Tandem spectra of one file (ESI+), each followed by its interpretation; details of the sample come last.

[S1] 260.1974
70.0660 4
72.0816 3
84.0816 100 C5H10N+
86.0972 17 C5H12N+
101.1080 4 C5H13N2+
127.0870 3
129.1027 25 C6H13N2O+
130.0867 6 C6H12NO2+
136.0761 5
143.1183 15
147.1132 14 C6H15N2O2+
157.1340 2
165.0551 5
171.1133 3
182.0817 4
243.1709 13 C12H23N2O3+ loss of NH3
260.1974 25 C12H26N3O3+ (precursor)
Interpretation: [M+H]+ of C12H25N3O3. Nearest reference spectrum H-Lys-Leu-OH, CC(C)CC(NC(=O)C(N)CCCCN)C(=O)O; the fit is partial, so an isomer is as likely. The spectrum does not separate it from Lysyl-Isoleucine (CCC(C)C(NC(=O)C(N)CCCCN)C(=O)O). Belongs to Carboxylic acids and derivatives. tR 0.7 min.

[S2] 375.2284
70.0661 21 C4H8N+
72.0817 11 C4H10N+
84.0453 5 C4H6NO+
84.0816 52 C5H10N+
86.0609 6 C4H8NO+
86.0973 38 C5H12N+
102.0557 4
116.0714 3
129.1028 100 C6H13N2O+
130.0505 9 C5H8NO3+
130.0868 24 C6H12NO2+
132.1024 3
133.0613 9 C4H9N2O3+
141.1025 4
147.0769 13 C5H11N2O3+
147.1133 36 C6H15N2O2+
171.0770 4
175.1195 4
183.1132 5 C9H15N2O2+
189.0875 10 C7H13N2O4+
197.1294 4 C10H17N2O2+
201.1241 33 C9H17N2O3+
215.1395 4 C10H19N2O3+
226.1191 5
242.1867 4
260.1976 15
262.1476 4
375.2289 30 C21H31N2O4+ (precursor)
Interpretation: Ion C21H31N2O4+; neutral C21H30N2O4, RDBE 8; structure open. tR 0.7 min.

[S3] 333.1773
60.0454 4 C2H6NO+
70.0661 5 C4H8N+
72.0817 15 C4H10N+
84.0452 5 C4H6NO+
84.0816 25 C5H10N+
86.0973 30 C5H12N+
87.1004 5
102.0559 4 C4H8NO2+
128.0713 7 C6H10NO2+
129.1028 100 C6H13N2O+
130.0503 8 C5H8NO3+
130.0866 5 C6H12NO2+
132.1024 9 C6H14NO2+
133.0614 5 C4H9N2O3+
141.0663 9 C6H9N2O2+
141.1025 4 C7H13N2O+
143.1186 8 C7H15N2O+
145.0977 7 C6H13N2O2+
147.0770 24 C5H11N2O3+
152.0571 6
159.0769 14 C6H11N2O3+
163.1084 6 C6H15N2O3+
169.0977 4 C8H13N2O2+
173.1288 7 C8H17N2O2+
186.1243 18 C8H16N3O2+
187.0721 12 C7H11N2O4+
216.1341 4
333.1793 12 C13H25N4O6+ (precursor)
Interpretation: Ion C13H25N4O6+, likely [M+H]+ of C13H24N4O6; structure open. Likely class: Polypeptides. Confidence 0.96. tR 0.8 min.

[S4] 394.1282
56.0505 48 C3H6N+
61.0116 13 C2H5S+
70.0660 30 C4H8N+
72.0816 11 C4H10N+
74.0609 4 C3H8NO+
84.0452 16 C4H6NO+
84.0816 11 C5H10N+
86.0608 6 C4H8NO+
86.0972 13 C5H12N+
102.0557 10 C4H8NO2+
104.0536 100 C4H10NS+
120.0813 14 C8H10N+
122.0607 10 C7H8NO+
129.1028 11 C6H13N2O+
134.0452 25 C4H8NO4+
140.0712 10 C7H10NO2+
166.0538 8 C5H12NO3S+
166.0866 11 C9H12NO2+
170.0639 15 C8H12NOS+
188.0745 57 C8H14NO2S+
215.0858 5 C9H15N2O2S+
227.0670 8 C9H11N2O5+
233.0962 71 C9H17N2O3S+
244.0650 4 C10H14NO4S+
245.0776 51 C9H13N2O6+
261.0912 54 C10H17N2O4S+
263.0892 11 C9H15N2O7+
281.0815 5 C9H17N2O6S+
Interpretation: Ion C14H24N3O8S+, likely [M+H]+ of C14H23N3O8S; structure open. Confidence 0.97. tR 0.9 min.
Possible structures for C14H23N3O8S [M+H]+ (probability): Met-Glu-Asp, CSCCC(N)C(=O)NC(CCC(=O)O)C(=O)NC(CC(=O)O)C(=O)O: 0.47; none of these: 0.53

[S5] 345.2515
70.0661 10 C4H8N+
72.0817 21 C4H10N+
84.0816 19 C5H10N+
86.0972 10 C5H12N+
116.0712 4
129.1028 100 C6H13N2O+
147.1132 4
171.1499 3
175.1198 2
183.1497 4
185.1655 5 C10H21N2O+
228.1713 12 C11H22N3O2+
229.1554 3
246.1819 14 C11H24N3O3+ loss of C5H9NO
345.2560 7
Interpretation: Ion C16H33N4O4+, likely [M+H]+ of C16H32N4O4; structure open. Likely class: Polypeptides. Confidence 0.98. tR 0.9 min.
Possible structures for C16H32N4O4 [M+H]+ (probability): Lys-Val-Val, CC(C)C(NC(=O)C(NC(=O)C(N)CCCCN)C(C)C)C(=O)O: 0.44; none of these: 0.56

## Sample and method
Sample origin: Bifidobacterium longum
Instrument: Q Exactive
Treatment: chemical mixture added
Method: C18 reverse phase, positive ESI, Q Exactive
Extract: methanol-water 4:1
Time: 18 h
Strain: ATCC 15697
Project: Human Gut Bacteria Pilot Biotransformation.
